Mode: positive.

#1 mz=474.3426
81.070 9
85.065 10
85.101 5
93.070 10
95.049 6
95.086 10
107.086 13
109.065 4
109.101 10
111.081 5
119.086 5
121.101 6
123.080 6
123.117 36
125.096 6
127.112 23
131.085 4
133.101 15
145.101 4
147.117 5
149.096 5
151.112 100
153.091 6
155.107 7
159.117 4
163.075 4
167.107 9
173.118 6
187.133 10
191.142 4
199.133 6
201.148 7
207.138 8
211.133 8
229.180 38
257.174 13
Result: C25H48NO7+; most likely C25H44O7 as [M+NH4]+. No structure assigned. Confidence 0.92. Eluted at 660 s.
Assigned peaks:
- 81.070: C6H9+
- 85.065: C5H9O+
- 85.101: C6H13+
- 93.070: C7H9+
- 95.049: C6H7O+
- 95.086: C7H11+
- 107.086: C8H11+
- 109.065: C7H9O+
- 109.101: C8H13+
- 111.081: C7H11O+
- 119.086: C9H11+
- 123.117: C9H15+
- 125.096: C8H13O+
- 127.112: C8H15O+
- 145.101: C11H13+
- 147.117: C11H15+
- 151.112: C10H15O+
- 153.091: C9H13O2+
- 155.107: C9H15O2+
- 159.117: C12H15+
- 163.075: C10H11O2+
- 167.107: C10H15O2+
- 173.118: C9H17O3+
- 187.133: C10H19O3+
- 191.142: C13H19O+
- 199.133: C11H19O3+
- 201.148: C11H21O3+
- 207.138: C13H19O2+
- 211.133: C12H19O3+
- 229.180: C13H25O3+
- 257.174: C14H25O4+

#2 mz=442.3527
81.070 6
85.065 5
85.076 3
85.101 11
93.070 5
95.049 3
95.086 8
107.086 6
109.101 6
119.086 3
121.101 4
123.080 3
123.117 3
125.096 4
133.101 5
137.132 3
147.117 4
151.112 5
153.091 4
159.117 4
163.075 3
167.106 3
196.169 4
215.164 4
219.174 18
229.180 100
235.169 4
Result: The ion is C25H48NO5+. Confidence 0.95. Eluted at 661 s.
Assigned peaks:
- 81.070: C6H9+
- 85.065: C5H9O+
- 85.101: C6H13+
- 93.070: C7H9+
- 95.086: C7H11+
- 107.086: C8H11+
- 109.101: C8H13+
- 151.112: C10H15O+
- 196.169: C12H22NO+
- 219.174: C15H23O+
- 229.180: C13H25O3+

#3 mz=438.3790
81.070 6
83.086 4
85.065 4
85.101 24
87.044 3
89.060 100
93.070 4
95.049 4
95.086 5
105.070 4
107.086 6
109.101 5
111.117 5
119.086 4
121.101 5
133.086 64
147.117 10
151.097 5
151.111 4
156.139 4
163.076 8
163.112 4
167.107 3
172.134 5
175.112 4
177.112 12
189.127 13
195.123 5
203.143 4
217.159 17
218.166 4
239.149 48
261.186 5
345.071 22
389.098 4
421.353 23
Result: C23H52NO6+; most likely C23H48O6 as [M+NH4]+. No structure assigned. Likely class: Organooxygen compounds. Confidence 0.92. Eluted at 662 s.
Candidates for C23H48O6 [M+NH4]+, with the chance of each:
- 2-[2-[2-[2-(2-tridecoxyethoxy)ethoxy]ethoxy]ethoxy]ethanol, CCCCCCCCCCCCCOCCOCCOCCOCCOCCO: 30%
- something else: 70%
Assigned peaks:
- 81.070: C6H9+
- 85.065: C5H9O+
- 85.101: C6H13+
- 95.049: C6H7O+
- 95.086: C7H11+
- 107.086: C8H11+
- 109.101: C8H13+
- 111.117: C8H15+
- 119.086: C9H11+
- 147.117: C11H15+
- 151.097: C6H15O4+
- 172.134: C9H18NO2+
- 175.112: C12H15O+
- 189.127: C13H17O+
- 195.123: C8H19O5+
- 203.143: C14H19O+
- 217.159: C15H21O+
- 239.149: C10H23O6+
- 421.353: C23H49O6+ (NH3 lost)

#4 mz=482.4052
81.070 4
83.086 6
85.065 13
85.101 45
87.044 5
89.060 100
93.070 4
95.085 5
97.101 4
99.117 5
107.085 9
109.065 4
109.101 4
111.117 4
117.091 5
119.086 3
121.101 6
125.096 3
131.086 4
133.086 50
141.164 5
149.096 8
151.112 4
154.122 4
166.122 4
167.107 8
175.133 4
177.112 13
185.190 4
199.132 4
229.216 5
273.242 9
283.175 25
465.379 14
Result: C25H56NO7+; most likely C25H52O7 as [M+NH4]+. No structure assigned. Confidence 0.92. Eluted at 662 s.
Candidates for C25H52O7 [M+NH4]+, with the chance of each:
- CCCCCCCCCCCCCOCCOCCOCCOCCOCCOCCO: 30%
- CC(C)CCCCCCCCCCOCCOCCOCCOCCOCCOCCO: 9%
- something else: 61%
Assigned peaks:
- 81.070: C6H9+
- 83.086: C6H11+
- 85.065: C5H9O+
- 85.101: C6H13+
- 87.044: C4H7O2+
- 93.070: C7H9+
- 95.085: C7H11+
- 97.101: C7H13+
- 99.117: C7H15+
- 107.085: C8H11+
- 109.101: C8H13+
- 117.091: C6H13O2+
- 131.086: C10H11+
- 141.164: C10H21+
- 154.122: C9H16NO+
- 167.107: C10H15O2+
- 229.216: C14H29O2+
- 283.175: C12H27O7+
- 465.379: C25H53O7+ (NH3 lost)

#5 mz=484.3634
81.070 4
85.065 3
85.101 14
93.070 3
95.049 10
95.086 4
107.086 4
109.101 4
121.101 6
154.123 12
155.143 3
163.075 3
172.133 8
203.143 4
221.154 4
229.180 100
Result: The ion is C27H50NO6+. Confidence 0.97. Eluted at 663 s.
Assigned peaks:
- 85.101: C6H13+
- 95.049: C6H7O+
- 95.086: C7H11+
- 107.086: C8H11+
- 154.123: C9H16NO+
- 172.133: C9H18NO2+
- 203.143: C14H19O+
- 229.180: C13H25O3+

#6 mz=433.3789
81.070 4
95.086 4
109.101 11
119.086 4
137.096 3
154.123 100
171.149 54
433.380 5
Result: The ion is C27H49N2O2+. Confidence 0.99. Eluted at 664 s.
Assigned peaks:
- 109.101: C8H13+
- 154.123: C9H16NO+
- 171.149: C9H19N2O+
- 433.380: C27H49N2O2+ (precursor)

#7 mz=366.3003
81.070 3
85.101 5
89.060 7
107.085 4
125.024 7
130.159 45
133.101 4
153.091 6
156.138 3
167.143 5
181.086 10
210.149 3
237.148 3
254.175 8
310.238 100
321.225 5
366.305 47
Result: C22H40NO3+; most likely C22H39NO3 as [M+H]+. No structure assigned. Confidence 0.86. Eluted at 665 s.
Assigned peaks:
- 85.101: C6H13+
- 107.085: C8H11+
- 125.024: C6H5O3+
- 130.159: C8H20N+
- 153.091: C9H13O2+
- 167.143: C11H19O+
- 181.086: C10H13O3+
- 254.175: C14H24NO3+
- 310.238: C18H32NO3+ (C4H8 lost)
- 366.305: C22H40NO3+ (precursor)

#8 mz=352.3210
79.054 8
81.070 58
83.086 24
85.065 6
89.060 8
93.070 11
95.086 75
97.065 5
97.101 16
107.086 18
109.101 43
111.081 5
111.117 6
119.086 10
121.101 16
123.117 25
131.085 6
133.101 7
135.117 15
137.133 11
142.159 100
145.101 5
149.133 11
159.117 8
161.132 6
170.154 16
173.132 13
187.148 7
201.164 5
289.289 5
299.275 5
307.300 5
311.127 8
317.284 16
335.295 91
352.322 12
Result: The ion is C22H42NO2+. Confidence 0.93. Eluted at 665 s.
Assigned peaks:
- 79.054: C6H7+
- 81.070: C6H9+
- 83.086: C6H11+
- 85.065: C5H9O+
- 93.070: C7H9+
- 95.086: C7H11+
- 97.065: C6H9O+
- 97.101: C7H13+
- 107.086: C8H11+
- 109.101: C8H13+
- 111.081: C7H11O+
- 111.117: C8H15+
- 119.086: C9H11+
- 123.117: C9H15+
- 131.085: C10H11+
- 135.117: C10H15+
- 137.133: C10H17+
- 142.159: C9H20N+
- 145.101: C11H13+
- 149.133: C11H17+
- 159.117: C12H15+
- 161.132: C12H17+
- 170.154: C10H20NO+
- 173.132: C13H17+
- 187.148: C14H19+
- 289.289: C21H37+ (CH5NO2 lost)
- 307.300: C21H39O+ (CH3NO lost)
- 317.284: C22H37O+ (H2O + NH3 lost)
- 335.295: C22H39O2+ (NH3 lost)
- 352.322: C22H42NO2+ (precursor)

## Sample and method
Source given for the study: environmental samples
Acquired on: Q Exactive
Study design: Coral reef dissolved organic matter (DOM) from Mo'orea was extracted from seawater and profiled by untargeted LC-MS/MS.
Method: Q Exactive LC-MS/MS, PPL extract
Material: seawater DOM (PPL extract)
Setting: coral reef, Mo'orea
Dataset: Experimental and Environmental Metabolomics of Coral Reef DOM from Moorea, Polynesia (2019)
